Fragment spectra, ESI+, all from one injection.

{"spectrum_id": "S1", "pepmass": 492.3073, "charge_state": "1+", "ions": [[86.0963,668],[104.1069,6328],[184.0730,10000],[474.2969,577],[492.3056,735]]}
lysophosphatidylcholine; LPC 16:2; C24H46NO7P; [M+H]+. It comes off at 262 s. CE 27.5.
Annotated peaks: 492.3056: precursor; 474.2969: C24H45NO6P+ (H2O lost); 104.1069: C5H14NO+; 86.0963: C5H12N+

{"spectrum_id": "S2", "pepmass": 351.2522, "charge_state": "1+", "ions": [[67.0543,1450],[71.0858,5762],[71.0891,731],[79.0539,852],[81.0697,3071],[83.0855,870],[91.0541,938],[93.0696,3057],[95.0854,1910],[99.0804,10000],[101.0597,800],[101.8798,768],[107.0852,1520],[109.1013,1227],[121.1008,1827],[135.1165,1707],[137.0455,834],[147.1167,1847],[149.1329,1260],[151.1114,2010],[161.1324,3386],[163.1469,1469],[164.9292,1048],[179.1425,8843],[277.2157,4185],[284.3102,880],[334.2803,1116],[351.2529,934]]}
Ion formula C21H35O4+; adduct and structure open. Confidence 1.00. It comes off at 263 s. CE 27.5.
Annotated peaks: 351.2529: precursor; 277.2157: C18H29O2+ (C3H6O2 lost); 179.1425: C12H19O+; 163.1469: C12H19+; 161.1324: C12H17+; 151.1114: C10H15O+; 149.1329: C11H17+; 147.1167: C11H15+; 135.1165: C10H15+; 121.1008: C9H13+; 109.1013: C8H13+; 107.0852: C8H11+; 101.0597: C5H9O2+; 99.0804: C6H11O+; 95.0854: C7H11+; 93.0696: C7H9+; 91.0541: C7H7+; 83.0855: C6H11+; 81.0697: C6H9+; 79.0539: C6H7+; 71.0858: C5H11+; 67.0543: C5H7+

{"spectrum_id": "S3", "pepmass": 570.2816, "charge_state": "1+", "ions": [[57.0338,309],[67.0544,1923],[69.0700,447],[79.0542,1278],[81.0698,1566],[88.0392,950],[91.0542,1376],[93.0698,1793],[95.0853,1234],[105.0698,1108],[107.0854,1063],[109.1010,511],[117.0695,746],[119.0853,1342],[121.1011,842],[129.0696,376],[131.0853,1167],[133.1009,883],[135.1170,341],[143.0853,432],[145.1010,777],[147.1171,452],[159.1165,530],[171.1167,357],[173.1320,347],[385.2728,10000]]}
Level 3: C28H44NO9P | [M+H]+ | LPS 22:6 or isomer. It comes off at 263 s. CE 27.5.
Annotated peaks: 385.2728: C25H37O3+; 173.1320: C13H17+; 171.1167: C13H15+; 159.1165: C12H15+; 147.1171: C11H15+; 145.1010: C11H13+; 143.0853: C11H11+; 135.1170: C10H15+; 133.1009: C10H13+; 131.0853: C10H11+; 129.0696: C10H9+; 121.1011: C9H13+; 119.0853: C9H11+; 117.0695: C9H9+; 109.1010: C8H13+; 107.0854: C8H11+; 105.0698: C8H9+; 95.0853: C7H11+; 93.0698: C7H9+; 91.0542: C7H7+

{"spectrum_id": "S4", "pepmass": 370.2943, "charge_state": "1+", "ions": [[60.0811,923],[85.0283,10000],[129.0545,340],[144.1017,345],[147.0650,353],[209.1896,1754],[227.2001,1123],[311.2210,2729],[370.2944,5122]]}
Fragments are those of a acylcarnitine. Mass fits CAR 14:1, C21H39NO4, as [M+H]+. Double-bond position and branching are not determined. It comes off at 264 s. CE 27.5.
Annotated peaks: 370.2944: precursor; 311.2210: C18H31O4+ (C3H9N lost); 227.2001: C14H27O2+; 209.1896: C14H25O+; 85.0283: C4H5O2+; 60.0811: C3H10N+

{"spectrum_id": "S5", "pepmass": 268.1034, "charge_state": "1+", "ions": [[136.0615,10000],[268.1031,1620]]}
[M+H]+ of C10H13N5O4: Adenosine, Nc1ncnc2c1ncn2C1OC(CO)C(O)C1O. Confidence 0.90. It comes off at 265 s. CE 27.5.
Candidates for C10H13N5O4 [M+H]+, with the chance of each: Adenosine, Nc1ncnc2c1ncn2C1OC(CO)C(O)C1O (0.90); something else (0.10)
Annotated peaks: 268.1031: precursor; 136.0615: C5H6N5+ protonated adenine

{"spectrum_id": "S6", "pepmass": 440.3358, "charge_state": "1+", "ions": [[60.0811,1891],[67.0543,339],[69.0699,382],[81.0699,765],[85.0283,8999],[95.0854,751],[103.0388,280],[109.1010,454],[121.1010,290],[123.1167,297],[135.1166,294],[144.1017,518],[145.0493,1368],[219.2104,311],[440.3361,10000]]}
[M+H]+ of CAR 18:2;O, C25H45NO5 (rule-based lipid annotation). It comes off at 267 s. CE 27.5.
Annotated peaks: 440.3361: precursor; 145.0493: C6H9O4+; 144.1017: C7H14NO2+; 109.1010: C8H13+; 95.0854: C7H11+; 85.0283: C4H5O2+; 81.0699: C6H9+; 69.0699: C5H9+; 60.0811: C3H10N+

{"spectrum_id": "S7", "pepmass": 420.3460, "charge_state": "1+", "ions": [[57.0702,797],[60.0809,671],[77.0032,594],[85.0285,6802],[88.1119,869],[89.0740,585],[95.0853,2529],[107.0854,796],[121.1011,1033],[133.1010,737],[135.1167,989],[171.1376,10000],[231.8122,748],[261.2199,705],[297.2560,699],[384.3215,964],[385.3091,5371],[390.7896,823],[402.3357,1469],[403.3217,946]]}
Best ion formula, uncertain: C26H46NO3+. Confidence 0.73. It comes off at 267 s. CE 27.5.
Annotated peaks: 402.3357: C26H44NO2+ (H2O lost); 385.3091: C26H41O2+ (H2O + NH3 lost); 261.2199: C18H29O+; 171.1376: C10H19O2+; 135.1167: C10H15+; 133.1010: C10H13+; 121.1011: C9H13+; 107.0854: C8H11+; 95.0853: C7H11+; 88.1119: C5H14N+; 85.0285: C4H5O2+; 60.0809: C3H10N+; 57.0702: C4H9+

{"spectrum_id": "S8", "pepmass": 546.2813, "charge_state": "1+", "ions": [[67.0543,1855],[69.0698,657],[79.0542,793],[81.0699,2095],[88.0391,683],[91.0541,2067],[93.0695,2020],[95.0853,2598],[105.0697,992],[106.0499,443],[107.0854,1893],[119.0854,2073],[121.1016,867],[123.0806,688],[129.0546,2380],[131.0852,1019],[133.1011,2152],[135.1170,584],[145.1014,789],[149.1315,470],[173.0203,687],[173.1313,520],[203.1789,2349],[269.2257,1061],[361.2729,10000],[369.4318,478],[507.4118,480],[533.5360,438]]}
Ion formula C26H45NO9P+; adduct and structure open. Confidence 0.98. It comes off at 268 s. CE 27.5.
Annotated peaks: 361.2729: C23H37O3+; 269.2257: C20H29+; 203.1789: C15H23+; 173.1313: C13H17+; 173.0203: C3H10O6P+; 149.1315: C11H17+; 145.1014: C11H13+; 135.1170: C10H15+; 133.1011: C10H13+; 131.0852: C10H11+; 129.0546: C6H9O3+; 123.0806: C8H11O+; 121.1016: C9H13+; 119.0854: C9H11+; 107.0854: C8H11+; 106.0499: C3H8NO3+; 105.0697: C8H9+; 95.0853: C7H11+; 93.0695: C7H9+; 91.0541: C7H7+; 88.0391: C3H6NO2+; 81.0699: C6H9+; 79.0542: C6H7+; 69.0698: C5H9+; 67.0543: C5H7+

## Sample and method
Instrument: Thermo Q Exactive Orbitrap
Run details: method: positive mode; run type: pooled QC; material: Heart; chromatography: Reversed phase; Imtakt Cadenza CD-C18 (150 x 2.1mm, 3um); genotype: WT; sample source: Heart
Title: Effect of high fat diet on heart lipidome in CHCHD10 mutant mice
